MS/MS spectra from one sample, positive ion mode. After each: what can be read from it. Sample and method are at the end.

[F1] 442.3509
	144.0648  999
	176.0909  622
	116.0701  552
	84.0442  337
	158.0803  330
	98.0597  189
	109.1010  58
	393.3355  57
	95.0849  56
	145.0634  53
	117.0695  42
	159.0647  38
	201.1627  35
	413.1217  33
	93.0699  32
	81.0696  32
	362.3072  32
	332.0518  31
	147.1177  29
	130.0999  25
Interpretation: Likely formula C25H47NO5 ([M+H]+, ion C25H48NO5+). Class: Carboxylic acids and derivatives. (p = 0.99). Elutes at 11.7 min.
Ranked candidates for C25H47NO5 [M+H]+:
dimethyl (2S)-2-(octadecanoylamino)pentanedioate, CCCCCCCCCCCCCCCCCC(=O)NC(CCC(=O)OC)C(=O)OC: 46%
other: 54%
Peak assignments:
84.0442 C4H6NO+
95.0849 C7H11+
98.0597 C5H8NO+
109.1010 C8H13+
116.0701 C5H10NO2+
117.0695 C9H9+
144.0648 C6H10NO3+
145.0634 C10H9O+
158.0803 C7H12NO3+
176.0909 C7H14NO4+

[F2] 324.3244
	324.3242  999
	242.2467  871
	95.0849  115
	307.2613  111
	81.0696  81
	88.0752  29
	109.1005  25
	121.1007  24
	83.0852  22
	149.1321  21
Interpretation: Likely formula C21H41NO ([M+H]+, ion C21H42NO+). (p = 0.79). Elutes at 11.7 min.
Ranked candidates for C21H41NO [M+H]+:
CCCCCCCCCCCCCCC(=O)NC1CCCCC1 (in silico): 15%
other: 85%
Peak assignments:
81.0696 C6H9+
95.0849 C7H11+
242.2467 C15H32NO+
324.3242 precursor

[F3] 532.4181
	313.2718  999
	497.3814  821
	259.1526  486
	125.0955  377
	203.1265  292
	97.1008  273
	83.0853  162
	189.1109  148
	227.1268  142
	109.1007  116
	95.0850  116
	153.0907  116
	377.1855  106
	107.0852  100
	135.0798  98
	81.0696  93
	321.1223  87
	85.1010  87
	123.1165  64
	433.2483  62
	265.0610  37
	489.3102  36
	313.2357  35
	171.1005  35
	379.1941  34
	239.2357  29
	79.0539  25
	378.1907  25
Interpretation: Tentative composition C29H58NO7+. Elutes at 11.9 min.
Peak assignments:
81.0696 C6H9+
83.0853 C6H11+
85.1010 C6H13+
95.0850 C7H11+
97.1008 C7H13+
107.0852 C8H11+
109.1007 C8H13+
123.1165 C9H15+
125.0955 C8H13O+
135.0798 C9H11O+
153.0907 C9H13O2+
189.1109 C9H17O4+
203.1265 C10H19O4+
227.1268 C12H19O4+
259.1526 C13H23O5+
313.2718 C19H37O3+
497.3814 C29H53O6+

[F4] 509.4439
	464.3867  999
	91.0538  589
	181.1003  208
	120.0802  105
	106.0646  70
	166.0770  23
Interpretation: Tentative composition C34H57N2O+. (p = 0.71). Elutes at 11.9 min.
Ranked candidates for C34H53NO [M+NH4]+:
CCCCCCCCCCCCCCCCCCCC(=O)N(Cc1ccccc1)Cc1ccccc1 (in silico): 16%
other: 84%
Peak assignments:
91.0538 C7H7+
106.0646 C7H8N+
120.0802 C8H10N+
181.1003 C14H13+
464.3867 C32H50NO+

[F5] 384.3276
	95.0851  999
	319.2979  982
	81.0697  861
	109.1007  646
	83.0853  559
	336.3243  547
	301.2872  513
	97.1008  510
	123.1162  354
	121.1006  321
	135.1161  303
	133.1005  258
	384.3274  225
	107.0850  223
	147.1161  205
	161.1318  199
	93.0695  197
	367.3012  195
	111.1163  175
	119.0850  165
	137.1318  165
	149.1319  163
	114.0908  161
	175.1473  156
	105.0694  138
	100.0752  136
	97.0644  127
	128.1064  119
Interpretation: Likely formula C23H45NOS ([M+H]+, ion C23H46NOS+). (p = 0.85). Elutes at 11.9 min.
Peak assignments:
81.0697 C6H9+
83.0853 C6H11+
93.0695 C7H9+
95.0851 C7H11+
97.0644 C6H9O+
97.1008 C7H13+
100.0752 C5H10NO+
105.0694 C8H9+
107.0850 C8H11+
109.1007 C8H13+
111.1163 C8H15+
114.0908 C6H12NO+
119.0850 C9H11+
121.1006 C9H13+
123.1162 C9H15+
128.1064 C7H14NO+
133.1005 C10H13+
135.1161 C10H15+
137.1318 C10H17+
147.1161 C11H15+
149.1319 C11H17+
161.1318 C12H17+
175.1473 C13H19+
301.2872 C22H37+
319.2979 C22H39O+
336.3243 C22H42NO+
367.3012 C23H43OS+
384.3274 precursor

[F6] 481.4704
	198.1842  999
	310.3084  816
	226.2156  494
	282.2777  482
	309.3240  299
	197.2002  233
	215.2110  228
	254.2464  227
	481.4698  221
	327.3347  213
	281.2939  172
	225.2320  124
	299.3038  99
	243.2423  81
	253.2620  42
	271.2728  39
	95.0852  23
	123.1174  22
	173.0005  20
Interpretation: Likely formula C30H60N2O2 ([M+H]+, ion C30H61N2O2+). (p = 0.95). Elutes at 12.1 min.
Peak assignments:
197.2002 C12H25N2+
198.1842 C12H24NO+
215.2110 C12H27N2O+
225.2320 C14H29N2+
226.2156 C14H28NO+
243.2423 C14H31N2O+
253.2620 C16H33N2+
254.2464 C16H32NO+
281.2939 C18H37N2+
282.2777 C18H36NO+
299.3038 C18H39N2O+
310.3084 C20H40NO+
327.3347 C20H43N2O+
481.4698 precursor

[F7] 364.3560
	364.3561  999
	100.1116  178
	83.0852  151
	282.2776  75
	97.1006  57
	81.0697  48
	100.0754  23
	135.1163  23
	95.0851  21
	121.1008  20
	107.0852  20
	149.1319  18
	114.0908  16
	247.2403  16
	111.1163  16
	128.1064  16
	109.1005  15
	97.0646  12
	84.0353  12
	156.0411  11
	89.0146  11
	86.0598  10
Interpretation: Likely formula C24H45NO ([M+H]+, ion C24H46NO+). (p = 0.87). Elutes at 12.2 min.
Peak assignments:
81.0697 C6H9+
83.0852 C6H11+
86.0598 C4H8NO+
95.0851 C7H11+
97.0646 C6H9O+
97.1006 C7H13+
100.0754 C5H10NO+
100.1116 C6H14N+
107.0852 C8H11+
109.1005 C8H13+
111.1163 C8H15+
114.0908 C6H12NO+
121.1008 C9H13+
128.1064 C7H14NO+
135.1163 C10H15+
149.1319 C11H17+
247.2403 C18H31+
282.2776 C18H36NO+
364.3561 precursor

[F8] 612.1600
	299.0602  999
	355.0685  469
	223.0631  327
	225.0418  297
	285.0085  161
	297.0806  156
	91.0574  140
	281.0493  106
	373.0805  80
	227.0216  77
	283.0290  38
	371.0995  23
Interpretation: Unassigned. Elutes at 12.4 min.

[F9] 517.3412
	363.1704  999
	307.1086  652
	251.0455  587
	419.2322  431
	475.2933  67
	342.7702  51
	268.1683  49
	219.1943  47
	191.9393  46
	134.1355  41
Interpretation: Likely formula C31H49O4P ([M+H]+, ion C31H50O4P+). Class: Organic phosphoric acids and derivatives. (p = 0.92). Elutes at 12.5 min.
Ranked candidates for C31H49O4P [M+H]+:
CC(C)OP(=O)(Oc1ccc(C(C)(C)C)cc1C(C)(C)C)Oc1ccc(C(C)(C)C)cc1C(C)(C)C (in silico): 14%
CCCOP(=O)(Oc1ccc(C(C)(C)C)cc1C(C)(C)C)Oc1ccc(C(C)(C)C)cc1C(C)(C)C (in silico): 6%
other: 80%
Peak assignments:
251.0455 C12H12O4P+
307.1086 C16H20O4P+
363.1704 C20H28O4P+
419.2322 C24H36O4P+

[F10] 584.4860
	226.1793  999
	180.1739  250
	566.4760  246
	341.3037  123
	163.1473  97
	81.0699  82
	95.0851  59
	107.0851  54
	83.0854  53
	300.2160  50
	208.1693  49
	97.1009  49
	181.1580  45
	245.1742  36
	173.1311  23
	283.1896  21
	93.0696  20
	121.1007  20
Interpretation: Likely formula C34H65NO6 ([M+H]+, ion C34H66NO6+). Class: Glycerolipids. (p = 0.99). Elutes at 12.6 min.
Ranked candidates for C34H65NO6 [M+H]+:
CCCCCCCCCCCCCCCCCC(=O)OC(CO)COC(=O)CCCCCCCCCCCC(N)=O (in silico): 13%
other: 87%
Peak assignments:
81.0699 C6H9+
83.0854 C6H11+
95.0851 C7H11+
97.1009 C7H13+
107.0851 C8H11+
163.1473 C12H19+
180.1739 C12H22N+
181.1580 C12H21O+
208.1693 C13H22NO+
226.1793 C13H24NO2+
300.2160 C16H30NO4+
341.3037 C21H41O3+
566.4760 C34H64NO5+

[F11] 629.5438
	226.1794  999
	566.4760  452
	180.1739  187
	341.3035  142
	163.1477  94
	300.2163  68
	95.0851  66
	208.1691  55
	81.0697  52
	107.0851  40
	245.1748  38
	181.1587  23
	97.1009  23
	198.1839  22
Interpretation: Likely formula C36H69NO6 ([M+NH4]+, ion C36H73N2O6+). Class: Glycerolipids. (p = 0.95). Elutes at 12.6 min.
Ranked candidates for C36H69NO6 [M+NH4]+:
CCCCCCCCCCCCCCCCCCCC(=O)OC(CO)COC(=O)CCCCCCCCCCCC(N)=O (in silico): 13%
other: 87%
Peak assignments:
81.0697 C6H9+
95.0851 C7H11+
163.1477 C12H19+
180.1739 C12H22N+
208.1691 C13H22NO+
226.1794 C13H24NO2+
300.2163 C16H30NO4+
341.3035 C21H41O3+
566.4760 C34H64NO5+

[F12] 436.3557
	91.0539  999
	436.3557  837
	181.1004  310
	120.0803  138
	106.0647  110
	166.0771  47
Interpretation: Composition C30H46NO+; not identified further. (p = 1.00). Elutes at 12.9 min.
Peak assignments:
91.0539 C7H7+
106.0647 C7H8N+
120.0803 C8H10N+
181.1004 C14H13+
436.3557 precursor

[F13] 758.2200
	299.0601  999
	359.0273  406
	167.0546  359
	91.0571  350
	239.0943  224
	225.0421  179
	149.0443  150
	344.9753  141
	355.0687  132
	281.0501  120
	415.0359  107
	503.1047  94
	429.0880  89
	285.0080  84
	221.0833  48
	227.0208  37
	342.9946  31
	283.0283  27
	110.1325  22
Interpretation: No confident match or formula. Elutes at 13.0 min.

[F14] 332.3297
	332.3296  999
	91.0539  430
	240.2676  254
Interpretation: [M]+ of C23H42N: Benzyl-dimethyl-tetradecylammonium, CCCCCCCCCCCCCC[N+](C)(C)Cc1ccccc1, or an isomer much like it. Class: Benzene and substituted derivatives. (p = 0.97). Elutes at 13.1 min.
Ranked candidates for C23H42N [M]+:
Benzyl-dimethyl-tetradecylammonium, CCCCCCCCCCCCCC[N+](C)(C)Cc1ccccc1: 97%
other: 3%
Peak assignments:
91.0539 C7H7+
240.2676 C16H34N+
332.3296 precursor

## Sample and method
Source given for the study: environmental samples
MS platform: Q Exactive
Preparation in this study: Soil water solid phase extraction (PPL), eluted with methanol; reverse phase C18 LC-MS/MS, Q Exactive, positive electrospray.
Study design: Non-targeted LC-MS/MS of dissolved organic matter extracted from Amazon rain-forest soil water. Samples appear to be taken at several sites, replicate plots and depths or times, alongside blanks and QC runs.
Extract: solid phase extraction (PPL), methanol
Method: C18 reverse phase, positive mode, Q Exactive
Material: soil dissolved organic matter
Title: Soil DOM
Keywords: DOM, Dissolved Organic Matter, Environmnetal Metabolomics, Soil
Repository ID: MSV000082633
